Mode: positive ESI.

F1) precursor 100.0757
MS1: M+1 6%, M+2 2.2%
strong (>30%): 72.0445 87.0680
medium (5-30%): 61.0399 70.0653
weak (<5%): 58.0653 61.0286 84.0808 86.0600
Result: The ion is C5H10NO+. (p = 0.90). RT 31.1 min. Collision energy 53.
Fragment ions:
58.0653 C3H8N+ (C2H2O lost)
70.0653 C4H8N+ (CH2O lost)
72.0445 C3H6NO+ (C2H4 lost)
86.0600 C4H8NO+ (CH2 lost)

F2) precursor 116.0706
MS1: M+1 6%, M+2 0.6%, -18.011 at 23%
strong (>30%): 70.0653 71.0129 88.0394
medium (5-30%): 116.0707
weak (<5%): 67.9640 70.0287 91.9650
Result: C5H10NO2+; most likely C5H9NO2 as [M+H]+. No structure assigned. (p = 0.97). RT 31.5 min. Collision energy 53.
Fragment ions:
70.0653 C4H8N+ (CH2O2 lost)
71.0129 C3H3O2+ (C2H7N lost)
88.0394 C3H6NO2+ (C2H4 lost)
116.0707 C5H10NO2+ (precursor)

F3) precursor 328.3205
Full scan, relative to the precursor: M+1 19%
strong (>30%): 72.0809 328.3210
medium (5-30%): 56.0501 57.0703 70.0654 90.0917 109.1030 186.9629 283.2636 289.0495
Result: C20H42NO2+; most likely C20H41NO2 as [M+H]+. No structure assigned. (p = 0.96). RT 31.5 min. Collision energy 53.
Structure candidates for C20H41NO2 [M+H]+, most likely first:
2-(dimethylamino)ethyl hexadecanoate, CCCCCCCCCCCCCCCC(=O)OCCN(C)C: 0.16
1-(dimethylamino)ethyl hexadecanoate, CCCCCCCCCCCCCCCC(=O)OC(C)N(C)C: 0.09
other: 0.75
Fragment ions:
56.0501 C3H6N+
57.0703 C4H9+
70.0654 C4H8N+
72.0809 C4H10N+
90.0917 C4H12NO+
283.2636 C18H35O2+ (C2H7N lost)
328.3210 C20H42NO2+ (precursor)

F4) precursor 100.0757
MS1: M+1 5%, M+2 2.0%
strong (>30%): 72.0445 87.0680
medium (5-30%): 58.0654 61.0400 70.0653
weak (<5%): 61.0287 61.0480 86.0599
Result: The ion is C5H10NO+. (p = 0.90). RT 31.5 min. Collision energy 53.
Fragment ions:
58.0654 C3H8N+ (C2H2O lost)
70.0653 C4H8N+ (CH2O lost)
72.0445 C3H6NO+ (C2H4 lost)

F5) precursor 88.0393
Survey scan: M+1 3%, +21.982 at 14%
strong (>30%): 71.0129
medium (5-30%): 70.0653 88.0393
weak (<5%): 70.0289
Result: The ion is C3H6NO2+. (p = 1.00). RT 31.4 min. Collision energy 53.
Fragment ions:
71.0129 C3H3O2+ (NH3 lost)
88.0393 C3H6NO2+ (precursor)

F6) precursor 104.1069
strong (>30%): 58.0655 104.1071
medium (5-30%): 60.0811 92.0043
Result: The ion is C5H14NO+. (p = 1.00). RT 31.3 min. Collision energy 53.
Fragment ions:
58.0655 C3H8N+ (C2H6O lost)
60.0811 C3H10N+ (C2H4O lost)
104.1071 C5H14NO+ (precursor)

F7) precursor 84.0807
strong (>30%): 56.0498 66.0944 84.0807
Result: The ion is C5H10N+. Possibly formed in the source. (p = 0.99). RT 31.2 min. Collision energy 53.
Fragment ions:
56.0498 C3H6N+ (C2H4 lost)
84.0807 C5H10N+ (precursor)

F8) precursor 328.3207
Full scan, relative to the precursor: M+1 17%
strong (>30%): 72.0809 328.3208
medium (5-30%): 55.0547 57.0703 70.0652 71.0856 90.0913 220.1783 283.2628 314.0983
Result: C20H42NO2+; most likely C20H41NO2 as [M+H]+. No structure assigned. (p = 0.97). RT 31.2 min. Collision energy 53.
Structure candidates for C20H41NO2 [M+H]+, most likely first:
2-(dimethylamino)ethyl hexadecanoate, CCCCCCCCCCCCCCCC(=O)OCCN(C)C: 0.16
1-(dimethylamino)ethyl hexadecanoate, CCCCCCCCCCCCCCCC(=O)OC(C)N(C)C: 0.09
other: 0.75
Fragment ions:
55.0547 C4H7+
57.0703 C4H9+
70.0652 C4H8N+
71.0856 C5H11+
72.0809 C4H10N+
90.0913 C4H12NO+
283.2628 C18H35O2+ (C2H7N lost)
328.3208 C20H42NO2+ (precursor)

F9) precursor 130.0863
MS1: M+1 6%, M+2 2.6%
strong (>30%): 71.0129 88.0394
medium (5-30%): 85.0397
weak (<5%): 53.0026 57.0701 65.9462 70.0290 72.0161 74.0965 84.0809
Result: C6H12NO2+; most likely C6H11NO2 as [M+H]+. No structure assigned. (p = 0.95). RT 31.4 min. Collision energy 53.
Structure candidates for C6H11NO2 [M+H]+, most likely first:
CC(C)NC(=O)C=CO (in silico): 0.09
3-propoxyprop-2-enamide, CCCOC=CC(N)=O: 0.03
3-hydroxy-N-propylprop-2-enamide, CCCNC(=O)C=CO: 0.03
other: 0.85
Fragment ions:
57.0701 C4H9+ (C2H3NO2 lost)
71.0129 C3H3O2+ (C3H9N lost)
74.0965 C4H12N+ (C2O2 lost)
88.0394 C3H6NO2+ (C3H6 lost)

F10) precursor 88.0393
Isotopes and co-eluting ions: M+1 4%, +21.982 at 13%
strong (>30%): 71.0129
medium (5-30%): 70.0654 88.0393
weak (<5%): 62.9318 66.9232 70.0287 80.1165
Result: The ion is C3H6NO2+. (p = 1.00). RT 31.8 min. Collision energy 53.
Fragment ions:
71.0129 C3H3O2+ (NH3 lost)
88.0393 C3H6NO2+ (precursor)

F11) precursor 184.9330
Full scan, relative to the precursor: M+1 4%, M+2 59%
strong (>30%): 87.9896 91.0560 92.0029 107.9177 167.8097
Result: No confident match or formula. RT 31.4 min. Collision energy 53.

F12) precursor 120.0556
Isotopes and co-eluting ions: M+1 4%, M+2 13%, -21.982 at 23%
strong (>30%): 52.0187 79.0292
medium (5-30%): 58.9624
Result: The ion is C6H6N3+. (p = 0.97). RT 31.8 min. Collision energy 53.
Fragment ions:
52.0187 C3H2N+ (C3H4N2 lost)
79.0292 C4H3N2+ (C2H3N lost)

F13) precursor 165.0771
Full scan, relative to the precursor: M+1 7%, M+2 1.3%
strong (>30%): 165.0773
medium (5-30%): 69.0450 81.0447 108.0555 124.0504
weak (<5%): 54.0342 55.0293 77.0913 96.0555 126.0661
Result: The ion is C7H9N4O+. Class: Imidazopyrimidines. (p = 1.00). RT 31.5 min. Collision energy 53.
Fragment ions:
54.0342 C3H4N+ (C4H5N3O lost)
55.0293 C2H3N2+ (C5H6N2O lost)
69.0450 C3H5N2+ (C4H4N2O lost)
81.0447 C4H5N2+ (C3H4N2O lost)
96.0555 C4H6N3+ (C3H3NO lost)
108.0555 C5H6N3+ (C2H3NO lost)
124.0504 C5H6N3O+ (C2H3N lost)
126.0661 C5H8N3O+ (C2HN lost)
165.0773 C7H9N4O+ (precursor)

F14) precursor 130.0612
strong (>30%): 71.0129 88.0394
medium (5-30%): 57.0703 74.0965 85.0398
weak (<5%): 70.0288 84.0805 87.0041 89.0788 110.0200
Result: C4H8N3O2+; most likely C4H7N3O2 as [M+H]+. No structure assigned. (p = 0.98). RT 31.4 min. Collision energy 53.
Fragment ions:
71.0129 C3H3O2+ (CH5N3 lost)
85.0398 C3H5N2O+ (CH3NO lost)
88.0394 C3H6NO2+ (CH2N2 lost)

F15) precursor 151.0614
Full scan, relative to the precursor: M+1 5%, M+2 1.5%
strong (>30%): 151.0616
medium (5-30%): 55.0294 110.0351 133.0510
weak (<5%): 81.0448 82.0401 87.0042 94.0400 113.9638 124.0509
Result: The ion is C6H7N4O+. Class: Imidazopyrimidines. (p = 1.00). RT 31.5 min. Collision energy 53.
Fragment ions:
55.0294 C2H3N2+ (C4H4N2O lost)
81.0448 C4H5N2+ (C2H2N2O lost)
82.0401 C3H4N3+ (C3H3NO lost)
94.0400 C4H4N3+ (C2H3NO lost)
110.0351 C4H4N3O+ (C2H3N lost)
124.0509 C5H6N3O+ (HCN lost)
133.0510 C6H5N4+ (H2O lost)
151.0616 C6H7N4O+ (precursor)

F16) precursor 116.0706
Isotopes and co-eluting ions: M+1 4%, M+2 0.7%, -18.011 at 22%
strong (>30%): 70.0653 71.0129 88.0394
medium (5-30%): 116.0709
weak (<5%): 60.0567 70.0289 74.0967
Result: C5H10NO2+; most likely C5H9NO2 as [M+H]+. No structure assigned. (p = 0.97). RT 31.1 min. Collision energy 53.
Fragment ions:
70.0653 C4H8N+ (CH2O2 lost)
71.0129 C3H3O2+ (C2H7N lost)
88.0394 C3H6NO2+ (C2H4 lost)
116.0709 C5H10NO2+ (precursor)

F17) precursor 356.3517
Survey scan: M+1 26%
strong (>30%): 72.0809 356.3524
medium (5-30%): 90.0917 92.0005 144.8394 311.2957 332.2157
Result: C22H46NO2+; most likely C22H45NO2 as [M+H]+. No structure assigned. Class: Fatty Acyls. (p = 0.95). RT 31.7 min. Collision energy 53.
Structure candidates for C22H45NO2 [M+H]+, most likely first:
2-(dimethylamino)ethyl octadecanoate, CCCCCCCCCCCCCCCCCC(=O)OCCN(C)C: 0.28
1-(dimethylamino)ethyl octadecanoate, CCCCCCCCCCCCCCCCCC(=O)OC(C)N(C)C: 0.04
other: 0.68
Fragment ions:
72.0809 C4H10N+
90.0917 C4H12NO+
311.2957 C20H39O2+ (C2H7N lost)
356.3524 C22H46NO2+ (precursor)

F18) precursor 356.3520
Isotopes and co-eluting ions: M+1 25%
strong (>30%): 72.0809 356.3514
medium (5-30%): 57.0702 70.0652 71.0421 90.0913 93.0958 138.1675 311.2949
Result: C22H46NO2+; most likely C22H45NO2 as [M+H]+. No structure assigned. Class: Fatty Acyls. (p = 0.99). RT 31.3 min. Collision energy 53.
Structure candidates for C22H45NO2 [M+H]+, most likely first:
2-(dimethylamino)ethyl octadecanoate, CCCCCCCCCCCCCCCCCC(=O)OCCN(C)C: 0.28
1-(dimethylamino)ethyl octadecanoate, CCCCCCCCCCCCCCCCCC(=O)OC(C)N(C)C: 0.04
other: 0.68
Fragment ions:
57.0702 C4H9+
70.0652 C4H8N+
72.0809 C4H10N+
90.0913 C4H12NO+
311.2949 C20H39O2+ (C2H7N lost)
356.3514 C22H46NO2+ (precursor)

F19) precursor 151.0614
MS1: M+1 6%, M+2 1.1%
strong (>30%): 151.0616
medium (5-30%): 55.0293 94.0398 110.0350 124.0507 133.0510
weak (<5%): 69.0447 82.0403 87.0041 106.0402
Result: The ion is C6H7N4O+. Class: Imidazopyrimidines. (p = 1.00). RT 31.2 min. Collision energy 53.
Fragment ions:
55.0293 C2H3N2+ (C4H4N2O lost)
69.0447 C3H5N2+ (C3H2N2O lost)
82.0403 C3H4N3+ (C3H3NO lost)
94.0398 C4H4N3+ (C2H3NO lost)
106.0402 C5H4N3+ (CH3NO lost)
110.0350 C4H4N3O+ (C2H3N lost)
124.0507 C5H6N3O+ (HCN lost)
133.0510 C6H5N4+ (H2O lost)
151.0616 C6H7N4O+ (precursor)

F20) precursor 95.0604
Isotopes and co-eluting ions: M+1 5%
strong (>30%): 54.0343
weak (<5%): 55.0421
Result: The ion is C5H7N2+. (p = 1.00). RT 31.3 min. Collision energy 53.
Fragment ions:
54.0343 C3H4N+ (C2H3N lost)

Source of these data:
Mass spectrometer: Thermo Q Exactive Orbitrap
Sample: run type: pooled QC; material: Duodenum; chromatography: HILIC; Merck SeQuant ZIC-HILIC (150 x 2.1 mm, 5 µm)
Project: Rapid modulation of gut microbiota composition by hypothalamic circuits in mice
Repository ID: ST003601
